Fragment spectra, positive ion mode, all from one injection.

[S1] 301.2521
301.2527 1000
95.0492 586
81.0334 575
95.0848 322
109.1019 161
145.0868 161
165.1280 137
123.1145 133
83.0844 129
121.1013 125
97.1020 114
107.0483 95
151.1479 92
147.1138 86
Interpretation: The ion is C21H33O+. Estimated probability 0.93. tR 7.0 min.
Peak formulas, by exact mass: m/z 81.0334 C5H5O+; m/z 83.0844 C6H11+; m/z 95.0492 C6H7O+; m/z 95.0848 C7H11+; m/z 107.0483 C7H7O+; m/z 109.1019 C8H13+; m/z 121.1013 C9H13+; m/z 151.1479 C11H19+; m/z 301.2527 C21H33O+ precursor

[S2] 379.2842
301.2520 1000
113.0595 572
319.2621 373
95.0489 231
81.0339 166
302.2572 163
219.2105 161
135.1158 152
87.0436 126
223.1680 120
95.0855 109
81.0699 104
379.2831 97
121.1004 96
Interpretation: The ion is C23H39O4+. Estimated probability 1.00. tR 7.1 min.
Peak formulas, by exact mass: m/z 81.0339 C5H5O+; m/z 81.0699 C6H9+; m/z 87.0436 C4H7O2+; m/z 95.0489 C6H7O+; m/z 95.0855 C7H11+; m/z 113.0595 C6H9O2+; m/z 121.1004 C9H13+; m/z 135.1158 C10H15+; m/z 219.2105 C16H27+; m/z 223.1680 C14H23O2+; m/z 301.2520 C21H33O+ (C2H6O3 lost); m/z 319.2621 C21H35O2+ (C2H4O2 lost); m/z 379.2831 C23H39O4+ precursor

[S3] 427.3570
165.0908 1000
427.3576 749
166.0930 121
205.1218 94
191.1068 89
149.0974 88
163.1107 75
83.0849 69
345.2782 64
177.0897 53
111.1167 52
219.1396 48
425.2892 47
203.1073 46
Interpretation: The ion is C29H47O2+. Estimated probability 0.94. tR 7.4 min.
Peak formulas, by exact mass: m/z 83.0849 C6H11+; m/z 111.1167 C8H15+; m/z 163.1107 C11H15O+; m/z 165.0908 C10H13O2+; m/z 177.0897 C11H13O2+; m/z 191.1068 C12H15O2+; m/z 205.1218 C13H17O2+; m/z 345.2782 C23H37O2+ (C6H10 lost); m/z 427.3576 C29H47O2+ precursor

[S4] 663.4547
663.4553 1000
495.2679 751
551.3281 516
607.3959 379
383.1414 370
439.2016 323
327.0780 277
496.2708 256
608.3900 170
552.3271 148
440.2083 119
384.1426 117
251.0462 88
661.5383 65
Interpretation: [M+H]+, C42H63O4P, CC(C)(C)c1ccc(OP(=O)(Oc2ccc(C(C)(C)C)cc2C(C)(C)C)Oc2ccc(C(C)(C)C)cc2C(C)(C)C)c(C(C)(C)C)c1, Tris(2,4-di-tert-butylphenyl)phosphate [level 2]. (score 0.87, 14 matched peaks). tR 10.3 min.
Peak formulas, by exact mass: m/z 383.1414 C22H24O4P+; m/z 439.2016 C26H32O4P+; m/z 440.2083 C26H33O4P+•; m/z 551.3281 C34H48O4P+; m/z 663.4553 C42H64O4P+ precursor

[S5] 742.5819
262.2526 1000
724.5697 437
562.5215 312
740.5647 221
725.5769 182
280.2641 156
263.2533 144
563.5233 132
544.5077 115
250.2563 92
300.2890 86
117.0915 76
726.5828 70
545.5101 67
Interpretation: Likely formula C42H79NO9 ([M+H]+, ion C42H80NO9+). Estimated probability 0.98. tR 9.0 min.
Peak formulas, by exact mass: m/z 117.0915 C6H13O2+; m/z 262.2526 C18H32N+; m/z 280.2641 C18H34NO+; m/z 300.2890 C18H38NO2+; m/z 544.5077 C36H66NO2+; m/z 545.5101 C33H69O5+; m/z 724.5697 C42H78NO8+ (H2O lost); m/z 725.5769 C42H79NO8+•

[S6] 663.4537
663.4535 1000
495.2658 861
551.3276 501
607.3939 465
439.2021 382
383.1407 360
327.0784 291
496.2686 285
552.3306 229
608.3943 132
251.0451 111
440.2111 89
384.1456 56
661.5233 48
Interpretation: [M+H]+, C42H63O4P, c1(OP(=O)(Oc2ccc(C(C)(C)C)cc2C(C)(C)C)Oc2ccc(C(C)(C)C)cc2C(C)(C)C)ccc(C(C)(C)C)cc1C(C)(C)C, Tris(2,4-di-tert-butylphenyl)phosphate [level 2]. tR 10.3 min.
Peak formulas, by exact mass: m/z 383.1407 C22H24O4P+; m/z 439.2021 C26H32O4P+; m/z 440.2111 C26H33O4P+•; m/z 495.2658 C30H40O4P+; m/z 551.3276 C34H48O4P+; m/z 663.4535 C42H64O4P+ precursor

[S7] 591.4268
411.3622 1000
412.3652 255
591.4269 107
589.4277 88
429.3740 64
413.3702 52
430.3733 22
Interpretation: Likely formula C35H58O7 ([M+H]+, ion C35H59O7+). Estimated probability 0.95. tR 7.2 min.
Peak formulas, by exact mass: m/z 411.3622 C29H47O+; m/z 591.4269 C35H59O7+ precursor
Chance of each structure for C35H58O7 [M+H]+: CCC(CCC(C)C1CCC2C3C(=O)C=C4CC(OC5OC(CO)C(O)C(O)C5O)CCC4(C)C3CCC12C)C(C)C, p=0.47; something else, p=0.53

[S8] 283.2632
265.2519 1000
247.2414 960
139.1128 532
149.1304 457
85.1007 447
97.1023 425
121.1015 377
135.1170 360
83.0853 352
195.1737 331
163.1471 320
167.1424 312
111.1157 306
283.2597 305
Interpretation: The ion is C18H35O2+. Estimated probability 1.00. tR 7.6 min.
Peak formulas, by exact mass: m/z 83.0853 C6H11+; m/z 85.1007 C6H13+; m/z 111.1157 C8H15+; m/z 121.1015 C9H13+; m/z 135.1170 C10H15+; m/z 167.1424 C11H19O+; m/z 195.1737 C13H23O+ (C5H12O lost); m/z 247.2414 C18H31+ (2 H2O lost); m/z 265.2519 C18H33O+ (H2O lost); m/z 283.2597 C18H35O2+ precursor

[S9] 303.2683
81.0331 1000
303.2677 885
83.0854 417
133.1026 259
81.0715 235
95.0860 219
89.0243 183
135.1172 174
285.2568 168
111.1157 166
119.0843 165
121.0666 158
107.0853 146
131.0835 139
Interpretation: The ion is C21H35O+. Estimated probability 0.97. tR 7.2 min.
Peak formulas, by exact mass: m/z 81.0331 C5H5O+; m/z 83.0854 C6H11+; m/z 95.0860 C7H11+; m/z 107.0853 C8H11+; m/z 111.1157 C8H15+; m/z 119.0843 C9H11+; m/z 135.1172 C10H15+; m/z 285.2568 C21H33+ (H2O lost); m/z 303.2677 C21H35O+ precursor

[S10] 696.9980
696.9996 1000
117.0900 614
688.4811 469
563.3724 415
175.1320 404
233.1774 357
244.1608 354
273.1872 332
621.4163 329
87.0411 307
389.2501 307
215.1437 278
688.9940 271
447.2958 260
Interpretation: Not annotated. tR 8.0 min.

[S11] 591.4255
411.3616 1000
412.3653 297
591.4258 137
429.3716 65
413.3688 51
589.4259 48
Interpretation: Likely formula C35H58O7 ([M+H]+, ion C35H59O7+). Estimated probability 0.95. tR 7.1 min.
Peak formulas, by exact mass: m/z 411.3616 C29H47O+; m/z 429.3716 C29H49O2+; m/z 591.4258 C35H59O7+ precursor
Chance of each structure for C35H58O7 [M+H]+: CCC(CCC(C)C1CCC2C3C(=O)C=C4CC(OC5OC(CO)C(O)C(O)C5O)CCC4(C)C3CCC12C)C(C)C, p=0.47; something else, p=0.53

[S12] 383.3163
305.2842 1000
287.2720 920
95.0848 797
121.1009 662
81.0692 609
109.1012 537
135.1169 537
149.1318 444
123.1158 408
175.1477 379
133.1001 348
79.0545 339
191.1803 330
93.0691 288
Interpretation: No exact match. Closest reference: Avocadene 2-acetate, C=CCCCCCCCCCCCC(O)CC(CO)OC(C)=O ([M+H]+ 329.2686), shifted by +54.0470 (+C4H6). So [M+H]+ of C23H42O4. The formula is firmer than the structure. tR 7.2 min.
Peak formulas, by exact mass: m/z 79.0545 C6H7+; m/z 81.0692 C6H9+; m/z 93.0691 C7H9+; m/z 95.0848 C7H11+; m/z 109.1012 C8H13+; m/z 121.1009 C9H13+; m/z 123.1158 C9H15+; m/z 133.1001 C10H13+; m/z 135.1169 C10H15+; m/z 149.1318 C11H17+; m/z 175.1477 C13H19+; m/z 287.2720 C21H35+ (C2H8O4 lost); m/z 305.2842 C21H37O+ (C2H6O3 lost)

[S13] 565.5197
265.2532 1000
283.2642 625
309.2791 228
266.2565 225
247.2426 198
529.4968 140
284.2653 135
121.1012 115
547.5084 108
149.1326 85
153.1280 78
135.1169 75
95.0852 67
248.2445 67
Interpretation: The ion is C36H69O4+. Estimated probability 1.00. tR 7.6 min.
Peak formulas, by exact mass: m/z 95.0852 C7H11+; m/z 121.1012 C9H13+; m/z 135.1169 C10H15+; m/z 149.1326 C11H17+; m/z 247.2426 C18H31+; m/z 265.2532 C18H33O+; m/z 309.2791 C20H37O2+; m/z 529.4968 C36H65O2+ (2 H2O lost); m/z 547.5084 C36H67O3+ (H2O lost)

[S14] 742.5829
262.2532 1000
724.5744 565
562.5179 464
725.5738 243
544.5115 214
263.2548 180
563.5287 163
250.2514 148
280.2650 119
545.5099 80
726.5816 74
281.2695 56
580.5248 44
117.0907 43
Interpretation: Likely formula C42H79NO9 ([M+H]+, ion C42H80NO9+). Likely class: Sphingolipids. Estimated probability 0.99. tR 9.1 min.
Peak formulas, by exact mass: m/z 117.0907 C6H13O2+; m/z 250.2514 C17H32N+; m/z 262.2532 C18H32N+; m/z 545.5099 C33H69O5+; m/z 562.5179 C36H68NO3+

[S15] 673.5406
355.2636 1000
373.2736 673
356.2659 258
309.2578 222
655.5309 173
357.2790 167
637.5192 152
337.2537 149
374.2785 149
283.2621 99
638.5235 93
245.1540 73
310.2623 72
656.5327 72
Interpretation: Likely formula C42H72O6 ([M+H]+, ion C42H73O6+). Estimated probability 0.97. tR 8.6 min.
Peak formulas, by exact mass: m/z 245.1540 C16H21O2+; m/z 283.2621 C18H35O2+; m/z 309.2578 C23H33+; m/z 355.2636 C24H35O2+; m/z 357.2790 C24H37O2+; m/z 373.2736 C24H37O3+; m/z 637.5192 C42H69O4+ (2 H2O lost); m/z 655.5309 C42H71O5+ (H2O lost)

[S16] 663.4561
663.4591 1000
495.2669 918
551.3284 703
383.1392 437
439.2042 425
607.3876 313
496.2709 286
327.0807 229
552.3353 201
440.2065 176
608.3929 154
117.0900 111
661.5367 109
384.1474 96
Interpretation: [M+H]+ of C42H63O4P. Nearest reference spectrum Tris(2,4-di-tert-butylphenyl)phosphate, CC(C)(C)c1ccc(OP(=O)(Oc2ccc(C(C)(C)C)cc2C(C)(C)C)Oc2ccc(C(C)(C)C)cc2C(C)(C)C)c(C(C)(C)C)c1; the fit is partial, so an isomer is as likely. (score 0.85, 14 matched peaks). tR 10.3 min.
Peak formulas, by exact mass: m/z 383.1392 C22H24O4P+; m/z 384.1474 C22H25O4P+•; m/z 439.2042 C26H32O4P+; m/z 495.2669 C30H40O4P+; m/z 551.3284 C34H48O4P+; m/z 552.3353 C34H49O4P+•; m/z 607.3876 C38H56O4P+ (C4H8 lost); m/z 663.4591 C42H64O4P+ precursor

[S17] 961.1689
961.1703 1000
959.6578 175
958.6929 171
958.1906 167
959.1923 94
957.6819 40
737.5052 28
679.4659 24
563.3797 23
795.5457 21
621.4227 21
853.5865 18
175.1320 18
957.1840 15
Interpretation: Not annotated. tR 9.7 min.

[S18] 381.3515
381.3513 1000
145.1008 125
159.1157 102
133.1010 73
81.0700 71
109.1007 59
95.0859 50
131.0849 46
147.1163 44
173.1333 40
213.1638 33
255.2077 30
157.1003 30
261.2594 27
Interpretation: The ion is C28H45+. Likely class: Steroids and steroid derivatives. Estimated probability 0.97. tR 8.1 min.
Peak formulas, by exact mass: m/z 81.0700 C6H9+; m/z 95.0859 C7H11+; m/z 109.1007 C8H13+; m/z 131.0849 C10H11+; m/z 133.1010 C10H13+; m/z 145.1008 C11H13+; m/z 147.1163 C11H15+; m/z 157.1003 C12H13+; m/z 159.1157 C12H15+; m/z 213.1638 C16H21+; m/z 381.3513 C28H45+ precursor

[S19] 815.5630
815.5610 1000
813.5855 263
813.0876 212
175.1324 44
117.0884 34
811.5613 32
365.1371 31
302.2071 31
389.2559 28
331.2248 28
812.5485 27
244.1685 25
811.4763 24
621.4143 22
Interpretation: No annotation. tR 8.7 min.

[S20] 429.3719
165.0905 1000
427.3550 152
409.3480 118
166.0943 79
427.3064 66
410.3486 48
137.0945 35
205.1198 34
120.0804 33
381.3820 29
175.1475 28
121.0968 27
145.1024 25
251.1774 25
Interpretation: The ion is C29H49O2+. Estimated probability 0.95. tR 8.0 min.
Peak formulas, by exact mass: m/z 165.0905 C10H13O2+

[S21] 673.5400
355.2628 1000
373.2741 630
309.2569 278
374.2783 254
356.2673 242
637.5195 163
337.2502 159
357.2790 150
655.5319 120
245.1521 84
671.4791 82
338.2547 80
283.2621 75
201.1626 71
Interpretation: Likely formula C42H72O6 ([M+H]+, ion C42H73O6+). Likely class: Steroids and steroid derivatives. Estimated probability 0.97. tR 8.6 min.
Peak formulas, by exact mass: m/z 201.1626 C15H21+; m/z 245.1521 C16H21O2+; m/z 283.2621 C18H35O2+; m/z 309.2569 C23H33+; m/z 337.2502 C24H33O+; m/z 355.2628 C24H35O2+; m/z 357.2790 C24H37O2+; m/z 373.2741 C24H37O3+; m/z 637.5195 C42H69O4+ (2 H2O lost)

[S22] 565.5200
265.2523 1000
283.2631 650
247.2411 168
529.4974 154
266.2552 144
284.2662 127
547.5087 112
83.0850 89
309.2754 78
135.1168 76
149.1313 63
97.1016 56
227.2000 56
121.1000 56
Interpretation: The ion is C36H69O4+. Estimated probability 1.00. tR 7.7 min.
Peak formulas, by exact mass: m/z 83.0850 C6H11+; m/z 97.1016 C7H13+; m/z 121.1000 C9H13+; m/z 135.1168 C10H15+; m/z 149.1313 C11H17+; m/z 227.2000 C14H27O2+; m/z 247.2411 C18H31+; m/z 265.2523 C18H33O+; m/z 283.2631 C18H35O2+; m/z 529.4974 C36H65O2+ (2 H2O lost); m/z 547.5087 C36H67O3+ (H2O lost)

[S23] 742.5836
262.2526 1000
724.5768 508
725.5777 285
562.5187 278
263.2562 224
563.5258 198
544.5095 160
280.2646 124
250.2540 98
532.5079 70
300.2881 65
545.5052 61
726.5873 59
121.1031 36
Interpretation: Likely formula C42H79NO9 ([M+H]+, ion C42H80NO9+). Estimated probability 0.99. tR 9.1 min.
Peak formulas, by exact mass: m/z 262.2526 C18H32N+; m/z 300.2881 C18H38NO2+; m/z 532.5079 C35H66NO2+; m/z 544.5095 C36H66NO2+; m/z 545.5052 C40H65+; m/z 562.5187 C36H68NO3+; m/z 725.5777 C42H79NO8+•

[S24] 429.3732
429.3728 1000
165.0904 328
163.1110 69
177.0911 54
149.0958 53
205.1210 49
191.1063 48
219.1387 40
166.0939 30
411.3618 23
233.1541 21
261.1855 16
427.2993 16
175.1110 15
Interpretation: The ion is C29H49O2+. Likely class: Prenol lipids. Estimated probability 0.96. tR 9.1 min.
Peak formulas, by exact mass: m/z 149.0958 C10H13O+; m/z 163.1110 C11H15O+; m/z 165.0904 C10H13O2+; m/z 175.1110 C12H15O+; m/z 177.0911 C11H13O2+; m/z 191.1063 C12H15O2+; m/z 205.1210 C13H17O2+; m/z 233.1541 C15H21O2+; m/z 261.1855 C17H25O2+; m/z 411.3618 C29H47O+ (H2O lost); m/z 429.3728 C29H49O2+ precursor

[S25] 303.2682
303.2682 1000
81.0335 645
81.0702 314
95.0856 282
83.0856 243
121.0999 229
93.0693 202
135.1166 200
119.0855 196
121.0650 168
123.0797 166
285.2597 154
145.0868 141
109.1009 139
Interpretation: The ion is C21H35O+. Estimated probability 1.00. tR 7.3 min.
Peak formulas, by exact mass: m/z 81.0335 C5H5O+; m/z 81.0702 C6H9+; m/z 83.0856 C6H11+; m/z 93.0693 C7H9+; m/z 95.0856 C7H11+; m/z 109.1009 C8H13+; m/z 119.0855 C9H11+; m/z 121.0650 C8H9O+; m/z 121.0999 C9H13+; m/z 123.0797 C8H11O+; m/z 135.1166 C10H15+; m/z 303.2682 C21H35O+ precursor
Chance of each structure for C21H34O [M+H]+: 2-[(8Z,11Z)-heptadeca-8,11-dienyl]furan, CCCCCC=CCC=CCCCCCCCc1ccco1, p=0.11; something else, p=0.89

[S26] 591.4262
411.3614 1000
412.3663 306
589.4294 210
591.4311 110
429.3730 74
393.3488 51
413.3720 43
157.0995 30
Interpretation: Likely formula C35H58O7 ([M+H]+, ion C35H59O7+). Estimated probability 0.95. tR 7.1 min.
Peak formulas, by exact mass: m/z 393.3488 C29H45+; m/z 411.3614 C29H47O+; m/z 429.3730 C29H49O2+
Chance of each structure for C35H58O7 [M+H]+: CCC(CCC(C)C1CCC2C3C(=O)C=C4CC(OC5OC(CO)C(O)C(O)C5O)CCC4(C)C3CCC12C)C(C)C, p=0.47; something else, p=0.53

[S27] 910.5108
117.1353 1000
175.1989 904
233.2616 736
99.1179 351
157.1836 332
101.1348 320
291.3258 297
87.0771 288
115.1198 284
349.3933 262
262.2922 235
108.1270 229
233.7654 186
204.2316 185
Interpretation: No annotation. tR 9.6 min.

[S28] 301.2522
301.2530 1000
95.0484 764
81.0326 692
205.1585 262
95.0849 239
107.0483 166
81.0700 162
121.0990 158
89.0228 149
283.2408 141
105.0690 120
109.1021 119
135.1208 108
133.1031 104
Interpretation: The ion is C21H33O+. Estimated probability 0.98. tR 7.1 min.
Peak formulas, by exact mass: m/z 81.0326 C5H5O+; m/z 81.0700 C6H9+; m/z 95.0484 C6H7O+; m/z 95.0849 C7H11+; m/z 105.0690 C8H9+; m/z 107.0483 C7H7O+; m/z 205.1585 C14H21O+ (C7H12 lost); m/z 283.2408 C21H31+ (H2O lost); m/z 301.2530 C21H33O+ precursor

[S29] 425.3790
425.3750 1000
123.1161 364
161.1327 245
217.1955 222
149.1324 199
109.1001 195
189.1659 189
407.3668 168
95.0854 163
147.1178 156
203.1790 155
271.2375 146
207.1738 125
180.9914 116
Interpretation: The ion is C30H49O+. Estimated probability 1.00. tR 7.1 min.
Peak formulas, by exact mass: m/z 95.0854 C7H11+; m/z 109.1001 C8H13+; m/z 123.1161 C9H15+; m/z 149.1324 C11H17+; m/z 161.1327 C12H17+; m/z 203.1790 C15H23+; m/z 207.1738 C14H23O+; m/z 217.1955 C16H25+; m/z 407.3668 C30H47+ (H2O lost); m/z 425.3750 C30H49O+ precursor

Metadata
Sample origin: Homo sapiens
MS platform: maXis
Preparation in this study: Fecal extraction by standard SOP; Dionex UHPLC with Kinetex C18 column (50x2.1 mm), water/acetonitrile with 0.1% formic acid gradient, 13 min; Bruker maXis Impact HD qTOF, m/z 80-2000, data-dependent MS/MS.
Sample: material: feces
Title: Danone fermentation study
Keywords: fecal, fermentation, fermented foods
